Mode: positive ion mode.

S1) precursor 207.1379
- 95.086 999 "C7H11+"
- 67.054 550 "C5H7+"
- 123.080 330 "C8H11O+ (C5H8O lost)"
- 149.096 208 "C10H13O+ (C3H6O lost)"
- 91.054 172 "C7H7+"
- 93.070 162 "C7H9+"
- 105.070 158 "C8H9+"
- 119.086 153 "C9H11+ (C4H8O2 lost)"
- 79.054 103 "C6H7+"
- 107.086 102 "C8H11+"
- 207.138 90 "precursor"
- 55.054 84 "C4H7+"
- 189.128 81 "C13H17O+ (H2O lost)"
- 161.133 80 "C12H17+ (CH2O2 lost)"
- 95.049 80 "C6H7O+"
- 121.101 80 "C9H13+ (C4H6O2 lost)"
- 165.128 65 "C11H17O+ (C2H2O lost)"
- 81.070 60 "C6H9+"
- 85.065 56 "C5H9O+"
- 147.117 52 "C11H15+ (C2H4O2 lost)"
- 105.045 40
- 135.117 40
Result: Composition C13H19O2+; not identified further. Eluted at 4.6 min. Collision energy 60.

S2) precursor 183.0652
- 69.034 999 "C4H5O+"
- 95.049 514 "C6H7O+ (C3H4O3 lost)"
- 83.049 313 "C5H7O+"
- 85.028 249 "C4H5O2+ (C5H6O2 lost)"
- 123.044 233 "C7H7O2+ (C2H4O2 lost)"
- 57.034 171 "C3H5O+"
- 111.044 170 "C6H7O2+ (C3H4O2 lost)"
- 123.080 170
- 105.045 168
- 61.029 166 "C2H5O2+"
- 129.055 155 "C6H9O3+ (C3H2O lost)"
- 140.047 111 "C7H8O3+•"
- 99.044 108 "C5H7O2+ (C4H4O2 lost)"
- 67.054 105 "C5H7+"
- 65.039 97 "C5H5+"
- 87.044 94 "C4H7O2+ (C5H4O2 lost)"
- 81.034 92 "C5H5O+"
- 95.086 86 "C7H11+ (C2O4 lost)"
- 71.049 78 "C4H7O+"
- 55.054 77 "C4H7+"
- 104.963 76
- 56.942 74
Result: Composition C9H11O4+; not identified further. Eluted at 4.7 min. Collision energy 60.

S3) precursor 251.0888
- 251.089 999 "precursor"
- 191.068 391 "C9H12NaO3+ (C2H4O2 lost)"
- 206.982 133
- 59.049 100 "C3H7O+"
- 97.008 64
- 119.019 51
- 111.045 47 "C6H7O2+"
- 109.065 43 "C7H9O+"
- 79.054 42 "C6H7+"
- 93.070 39 "C7H9+"
- 105.867 32
Result: Composition C11H16NaO5+; not identified further. This ion alone may not settle the call. Eluted at 4.7 min. Collision energy 60.

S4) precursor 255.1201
- 181.084 999 "C8H14NaO3+ (C3H6O2 lost)"
- 111.044 854 "C6H7O2+"
- 123.042 580 "C5H8NaO2+"
- 55.055 563 "C4H7+"
- 255.122 547 "precursor"
- 69.070 538 "C5H9+"
- 83.086 462 "C6H11+"
- 81.070 441 "C6H9+"
- 95.086 425 "C7H11+"
- 67.054 417 "C5H7+"
- 91.054 378 "C7H7+"
- 121.102 367 "C9H13+"
- 57.070 305 "C4H9+"
- 93.070 301 "C7H9+"
- 79.054 289 "C6H7+"
- 195.100 250 "C9H16NaO3+ (C2H4O2 lost)"
- 107.086 249 "C8H11+"
- 71.086 218 "C5H11+"
- 97.101 198 "C7H13+"
- 219.211 184
- 139.112 175 "C9H15O+"
- 250.911 173
Result: Composition C11H20NaO5+; not identified further. This ion alone may not settle the call. Eluted at 4.7 min. Collision energy 60.

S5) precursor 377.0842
- 377.084 999 "precursor"
- 215.032 931 "C10H8NaO4+"
- 185.042 232 "C6H10NaO5+"
- 243.089 146
- 69.033 108 "C4H5O+"
- 97.029 67 "C5H5O2+"
- 85.029 51 "C4H5O2+"
- 82.003 47
- 153.993 46
- 57.034 43 "C3H5O+"
- 58.080 36
Result: C16H18NaO9+; most likely C16H18O9 as [M+Na]+. No structure assigned. Eluted at 4.7 min. Collision energy 60.

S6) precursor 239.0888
- 239.089 999 "precursor"
- 181.084 336 "C8H14NaO3+ (C2H2O2 lost)"
- 89.060 190 "C4H9O2+"
- 81.070 156 "C6H9+"
- 91.054 143 "C7H7+"
- 67.054 119 "C5H7+"
- 79.054 118 "C6H7+"
- 105.070 108 "C8H9+"
- 133.102 87
- 94.029 87
- 130.982 87
- 57.070 84 "C4H9+"
- 95.086 84 "C7H11+"
- 123.081 77 "C8H11O+"
- 98.984 75
- 93.070 65 "C7H9+"
- 69.070 65 "C5H9+"
- 151.096 63 "C6H15O4+ (C4HNaO lost)"
Result: Composition C10H16NaO5+; not identified further. This ion alone may not settle the call. Eluted at 4.8 min. Collision energy 60.

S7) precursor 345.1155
- 345.116 999 "precursor"
- 301.127 327 "C12H22NaO7+ (CO2 lost)"
- 259.116 94 "C10H20NaO6+ (C3H2O3 lost)"
- 123.042 86 "C5H8NaO2+"
- 56.965 62
- 123.081 45 "C8H11O+"
- 157.017 35
- 219.239 33
- 117.969 29
- 121.080 28
Result: C13H22NaO9+; most likely C13H22O9 as [M+Na]+. No structure assigned. Eluted at 4.8 min. Collision energy 60.

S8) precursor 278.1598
- 97.065 999 "C6H9O+"
- 115.075 509 "C6H11O2+"
- 125.060 257 "C7H9O2+"
- 69.070 152 "C5H9+"
- 79.054 122 "C6H7+"
- 123.081 108 "C8H11O+"
- 55.054 86 "C4H7+"
- 101.060 68 "C5H9O2+"
- 67.054 62 "C5H7+"
- 57.034 58 "C3H5O+"
- 109.065 47 "C7H9O+"
- 59.049 45 "C3H7O+"
- 143.071 37
- 215.128 37
- 181.124 35
- 95.049 31
- 169.087 29
- 199.792 27
- 135.045 27
- 81.071 27
- 171.827 24
- 99.044 23
Result: C12H24NO6+; most likely C12H20O6 as [M+NH4]+. No structure assigned. Eluted at 4.8 min. Collision energy 60.

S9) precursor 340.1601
- 85.028 999 "C4H5O2+"
- 127.039 587 "C6H7O3+"
- 69.034 519 "C4H5O+"
- 105.018 519 "C3H5O4+"
- 87.008 491 "C3H3O3+"
- 97.028 313 "C5H5O2+"
- 81.034 297 "C5H5O+"
- 109.029 233 "C6H5O2+"
- 145.050 204 "C6H9O4+"
- 159.029 140 "C6H7O5+"
- 57.034 92 "C3H5O+"
- 99.044 91 "C5H7O2+"
- 53.039 91 "C4H5+"
- 61.028 88 "C2H5O2+"
- 231.051 85
- 189.040 67
- 73.028 64 "C3H5O2+"
- 68.997 63 "C3HO2+"
- 114.091 51
- 55.018 51 "C3H3O+"
- 71.049 39
- 117.019 36
Result: C13H26NO9+; most likely C13H22O9 as [M+NH4]+. No structure assigned. Eluted at 4.9 min. Collision energy 60.
Chance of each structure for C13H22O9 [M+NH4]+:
11% CCCCOC1OC(COC(=O)CC(=O)O)C(O)C(O)C1O (in silico)
3% CC(C)COC1OC(COC(=O)CC(=O)O)C(O)C(O)C1O (in silico)
86% something else

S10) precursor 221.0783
- 221.079 999 "precursor"
- 177.089 888 "C9H14NaO2+ (CO2 lost)"
- 161.060 171 "C10H9O2+ (H5NaO2 lost)"
- 87.044 163 "C4H7O2+"
- 91.054 93 "C7H7+"
- 203.053 83
- 95.049 72 "C6H7O+"
- 55.055 60 "C4H7+"
- 67.054 56 "C5H7+"
- 119.086 54 "C9H11+"
- 84.960 45
- 118.041 44
- 111.045 44 "C6H7O2+"
- 193.159 43
- 111.081 39 "C7H11O+"
- 79.054 38 "C6H7+"
- 97.028 37 "C5H5O2+"
- 57.070 37 "C4H9+"
- 65.039 36 "C5H5+"
- 105.045 35
- 137.097 35
- 161.830 34
Result: C10H14NaO4+; most likely C10H14O4 as [M+Na]+. No structure assigned. Eluted at 4.9 min. Collision energy 60.

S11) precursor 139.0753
- 93.070 999 "C7H9+ (CH2O2 lost)"
- 111.081 989 "C7H11O+ (CO lost)"
- 111.023 955
- 139.075 910 "precursor"
- 91.054 640 "C7H7+ (CH4O2 lost)"
- 95.049 583 "C6H7O+ (C2H4O lost)"
- 97.008 451
- 125.039 449
- 105.045 411
- 111.044 375 "C6H7O2+ (C2H4 lost)"
- 97.065 325 "C6H9O+ (C2H2O lost)"
- 65.039 316 "C5H5+ (C3H6O2 lost)"
- 121.065 296 "C8H9O+ (H2O lost)"
- 67.054 267 "C5H7+ (C3H4O2 lost)"
- 55.054 259 "C4H7+ (C4H4O2 lost)"
- 84.960 225
- 95.086 208 "C7H11+ (CO2 lost)"
- 78.997 184
- 88.953 176
- 79.054 151 "C6H7+ (C2H4O2 lost)"
- 77.039 144 "C6H5+ (C2H6O2 lost)"
- 69.034 119 "C4H5O+ (C4H6O lost)"
Result: Composition C8H11O2+; not identified further. Eluted at 4.9 min. Collision energy 60.

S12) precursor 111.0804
- 111.081 999 "precursor"
- 55.054 588 "C4H7+ (C3H4O lost)"
- 83.049 511 "C5H7O+ (C2H4 lost)"
- 95.013 318
- 93.070 295 "C7H9+ (H2O lost)"
- 96.021 211
- 69.070 200 "C5H9+ (C2H2O lost)"
- 69.034 190 "C4H5O+ (C3H6 lost)"
- 91.054 184
- 95.049 177 "C6H7O+ (CH4 lost)"
- 65.039 175 "C5H5+ (C2H6O lost)"
- 55.018 153 "C3H3O+ (C4H8 lost)"
- 83.086 152 "C6H11+ (CO lost)"
- 68.026 144
- 97.008 137
- 94.029 102
- 105.045 91
- 67.054 87 "C5H7+ (C2H4O lost)"
- 93.034 85
- 68.049 67
- 70.029 65
- 53.039 62 "C4H5+ (C3H6O lost)"
Result: Composition C7H11O+; not identified further. Eluted at 4.9 min. Collision energy 60.

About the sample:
Source: Cormus domestica
MS platform: Thermo Q Exactive Orbitrap
Preparation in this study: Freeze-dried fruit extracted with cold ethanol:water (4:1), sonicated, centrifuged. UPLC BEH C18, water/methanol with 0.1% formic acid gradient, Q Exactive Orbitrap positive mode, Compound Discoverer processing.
Sample metadata: time: T1 (harvest ripening stage 1); method: positive mode, data-dependent top5 MS2; material: fruit; extract: ethanol:water 4:1; chromatography: Reversed phase; ACQUITY UPLC BEH C18 (100 x 2.1mm,1.7um)
Data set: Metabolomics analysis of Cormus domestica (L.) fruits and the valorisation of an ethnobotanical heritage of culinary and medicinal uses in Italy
